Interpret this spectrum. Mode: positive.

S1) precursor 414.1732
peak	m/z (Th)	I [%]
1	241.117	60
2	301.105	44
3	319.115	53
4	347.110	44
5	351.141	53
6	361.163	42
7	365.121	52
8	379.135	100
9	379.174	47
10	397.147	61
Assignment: Composition C19H28NO9+; not identified further. Estimated probability 1.00. Retention 5.2 min.
Peak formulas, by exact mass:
- 301.105 = C17H17O5+ (C2H11NO4 lost)
- 319.115 = C17H19O6+ (C2H9NO3 lost)
- 347.110 = C18H19O7+ (CH9NO2 lost)
- 351.141 = C18H23O7+ (CH5NO2 lost)
- 365.121 = C18H21O8+ (CH7NO lost)
- 379.135 = C19H23O8+ (H2O + NH3 lost)
- 397.147 = C19H25O9+ (NH3 lost)

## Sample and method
Listed for the study as a whole: environmental samples, Synechococcus
Acquired on: Q Exactive Plus
Preparation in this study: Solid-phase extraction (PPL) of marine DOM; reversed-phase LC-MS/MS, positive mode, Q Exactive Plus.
Material: marine dissolved organic matter
Method: positive mode MS2, Q Exactive Plus
Project: DOM Inter-Laboratory-LCMS-2021-Lab030
